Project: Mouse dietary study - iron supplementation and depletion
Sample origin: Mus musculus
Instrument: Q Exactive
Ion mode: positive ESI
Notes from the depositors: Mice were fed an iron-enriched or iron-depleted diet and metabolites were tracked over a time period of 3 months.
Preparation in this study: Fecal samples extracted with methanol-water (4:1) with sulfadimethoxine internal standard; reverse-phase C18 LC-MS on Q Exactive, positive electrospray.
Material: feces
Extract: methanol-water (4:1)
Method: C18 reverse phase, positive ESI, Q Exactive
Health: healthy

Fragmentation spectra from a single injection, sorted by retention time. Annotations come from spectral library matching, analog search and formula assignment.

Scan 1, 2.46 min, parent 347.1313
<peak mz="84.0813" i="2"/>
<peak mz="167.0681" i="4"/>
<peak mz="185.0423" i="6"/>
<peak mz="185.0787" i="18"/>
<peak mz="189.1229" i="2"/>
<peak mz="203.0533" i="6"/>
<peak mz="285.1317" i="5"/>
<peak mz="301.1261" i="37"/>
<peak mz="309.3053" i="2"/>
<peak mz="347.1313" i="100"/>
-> C13H24NaO9+; most likely C13H24O9 as [M+Na]+. No structure assigned.
Peak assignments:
167.0681: C7H12NaO3+
185.0423: C6H10NaO5+
185.0787: C7H14NaO4+
203.0533: C6H12NaO6+
285.1317: C12H22NaO6+ (loss of CH2O3)
301.1261: C12H22NaO7+ (loss of CH2O2)
347.1313: C13H24NaO9+ (precursor)
Chance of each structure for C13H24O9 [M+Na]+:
O=C(O)C(O)CCCCCOC1OC(CO)C(O)C(O)C1O (in silico) 0.11
none of these 0.89

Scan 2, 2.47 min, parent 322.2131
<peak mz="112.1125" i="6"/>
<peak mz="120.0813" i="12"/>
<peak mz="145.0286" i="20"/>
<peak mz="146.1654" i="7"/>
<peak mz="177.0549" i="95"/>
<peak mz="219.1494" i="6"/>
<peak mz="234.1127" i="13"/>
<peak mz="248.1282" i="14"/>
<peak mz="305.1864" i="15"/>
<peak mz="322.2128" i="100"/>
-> C17H28N3O3+; most likely C17H27N3O3 as [M+H]+. No structure assigned. Likely class: Phenols.
Peak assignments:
112.1125: C7H14N+
120.0813: C8H10N+
145.0286: C9H5O2+
146.1654: C7H20N3+
177.0549: C10H9O3+
219.1494: C13H19N2O+
234.1127: C13H16NO3+ (loss of C4H12N2)
248.1282: C14H18NO3+ (loss of C3H10N2)
305.1864: C17H25N2O3+ (loss of NH3)
322.2128: C17H28N3O3+ (precursor)
Chance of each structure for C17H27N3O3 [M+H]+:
COc1cc(C=CC(=O)NCCCCNCCCN)ccc1O 0.30
COc1cc(C=CC(=O)NCCCNCCCCN)ccc1O (in silico) 0.07
none of these 0.63

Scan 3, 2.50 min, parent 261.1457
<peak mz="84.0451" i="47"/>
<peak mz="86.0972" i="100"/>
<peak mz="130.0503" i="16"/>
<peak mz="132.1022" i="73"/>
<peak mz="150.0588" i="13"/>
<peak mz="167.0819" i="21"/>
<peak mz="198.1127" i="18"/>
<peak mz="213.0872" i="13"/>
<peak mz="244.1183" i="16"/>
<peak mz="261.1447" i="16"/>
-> C11H20N2O5, seen as [M+H]+. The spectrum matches gamma-Glutamylleucine, CC(C)CC(NC(=O)CCC(N)C(=O)O)C(=O)O (MSI level 2). No standard was run, so an isomer is possible. (Organic acids and derivatives > Carboxylic acids and derivatives).
Peak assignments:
84.0451: C4H6NO+
86.0972: C5H12N+
130.0503: C5H8NO3+
132.1022: C6H14NO2+
198.1127: C10H16NO3+ (loss of CH5NO2)
244.1183: C11H18NO5+ (loss of NH3)
261.1447: C11H21N2O5+ (precursor)

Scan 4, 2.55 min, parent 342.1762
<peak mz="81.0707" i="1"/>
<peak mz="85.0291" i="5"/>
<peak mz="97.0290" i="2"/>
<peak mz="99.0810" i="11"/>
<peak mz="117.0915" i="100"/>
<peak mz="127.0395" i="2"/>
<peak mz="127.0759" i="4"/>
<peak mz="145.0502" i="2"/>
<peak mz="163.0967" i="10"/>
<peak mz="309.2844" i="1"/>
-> C13H28NO9+; most likely C13H24O9 as [M+NH4]+. No structure assigned. Likely class: Fatty Acyls.
Peak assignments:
85.0291: C4H5O2+
99.0810: C6H11O+
117.0915: C6H13O2+
127.0759: C7H11O2+
163.0967: C7H15O4+

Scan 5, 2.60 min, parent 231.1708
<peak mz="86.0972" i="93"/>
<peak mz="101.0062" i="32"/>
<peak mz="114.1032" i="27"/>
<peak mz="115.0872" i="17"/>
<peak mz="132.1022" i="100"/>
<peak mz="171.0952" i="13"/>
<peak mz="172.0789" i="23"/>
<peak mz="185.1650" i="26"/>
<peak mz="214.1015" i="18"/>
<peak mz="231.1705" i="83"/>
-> C11H23N2O3+; most likely C11H22N2O3 as [M+H]+. No structure assigned. Likely class: Carboxylic acids and derivatives.
Peak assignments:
86.0972: C5H12N+
115.0872: C5H11N2O+
132.1022: C6H14NO2+ (loss of C5H9NO)
185.1650: C10H21N2O+ (loss of CH2O2)
231.1705: C11H23N2O3+ (precursor)
Chance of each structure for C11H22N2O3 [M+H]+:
Valylleucine, CC(C)CC(NC(=O)C(N)C(C)C)C(=O)O 0.24
ValylIsoleucine, CCC(C)C(NC(=O)C(N)C(C)C)C(=O)O 0.17
none of these 0.59

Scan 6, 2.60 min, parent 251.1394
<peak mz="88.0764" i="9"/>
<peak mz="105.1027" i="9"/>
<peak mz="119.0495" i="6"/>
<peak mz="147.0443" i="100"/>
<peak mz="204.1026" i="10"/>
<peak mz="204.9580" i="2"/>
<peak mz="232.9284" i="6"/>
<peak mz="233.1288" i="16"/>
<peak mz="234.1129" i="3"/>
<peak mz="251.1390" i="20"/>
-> C13H19N2O3+; most likely C13H18N2O3 as [M+H]+. No structure assigned. Likely class: Cinnamic acids and derivatives.
Peak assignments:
88.0764: C4H10NO+
105.1027: C4H13N2O+
119.0495: C8H7O+
147.0443: C9H7O2+
204.1026: C12H14NO2+ (loss of CH5NO)
233.1288: C13H17N2O2+ (loss of H2O)
251.1390: C13H19N2O3+ (precursor)
Chance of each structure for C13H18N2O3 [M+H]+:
1-Coumaroyl-2-hydroxyputrescine, NCCC(O)CNC(=O)C=Cc1ccc(O)cc1 0.33
none of these 0.67

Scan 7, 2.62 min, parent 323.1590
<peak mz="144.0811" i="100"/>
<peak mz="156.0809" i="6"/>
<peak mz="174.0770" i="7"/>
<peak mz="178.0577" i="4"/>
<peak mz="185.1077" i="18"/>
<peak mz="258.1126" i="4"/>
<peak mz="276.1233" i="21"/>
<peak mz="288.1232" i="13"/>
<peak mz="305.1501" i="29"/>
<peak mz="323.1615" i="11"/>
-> C16H23N2O5+; most likely C16H22N2O5 as [M+H]+. No structure assigned.
Peak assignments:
144.0811: C10H10N+
156.0809: C11H10N+
174.0770: C7H12NO4+
185.1077: C12H13N2+
258.1126: C15H16NO3+ (loss of CH7NO2)
276.1233: C15H18NO4+ (loss of CH5NO)
288.1232: C16H18NO4+ (loss of H2O + NH3)
305.1501: C16H21N2O4+ (loss of H2O)
323.1615: C16H23N2O5+ (precursor)
Chance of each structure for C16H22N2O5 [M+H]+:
OCC1OC(O)C(NCCc2c[nH]c3ccccc23)C(O)C1O (in silico) 0.07
NCCc1cn(C2OC(CO)C(O)C(O)C2O)c2ccccc12 0.06
OCC1OC(NCCc2c[nH]c3ccccc23)C(O)C(O)C1O (in silico) 0.03
none of these 0.84

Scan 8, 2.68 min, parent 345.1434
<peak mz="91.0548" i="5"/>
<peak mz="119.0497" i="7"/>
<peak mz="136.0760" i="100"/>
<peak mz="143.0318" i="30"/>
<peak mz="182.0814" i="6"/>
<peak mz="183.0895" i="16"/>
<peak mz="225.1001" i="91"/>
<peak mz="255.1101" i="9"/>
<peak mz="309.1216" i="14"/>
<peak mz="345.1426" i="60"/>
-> C16H22N2NaO5+; most likely C16H22N2O5 as [M+Na]+. No structure assigned.
Peak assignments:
91.0548: C7H7+
119.0497: C8H7O+
136.0760: C8H10NO+
143.0318: C4H8NaO4+
182.0814: C9H12NO3+
183.0895: C10H12N2Na+
225.1001: C12H14N2NaO+
345.1426: C16H22N2NaO5+ (precursor)
Chance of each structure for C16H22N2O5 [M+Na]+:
O=CC(NCCc1c[nH]c2ccccc12)C(O)C(O)C(O)CO (in silico) 0.14
NCCc1cn(C2OC(CO)C(O)C(O)C2O)c2ccccc12 0.04
none of these 0.82
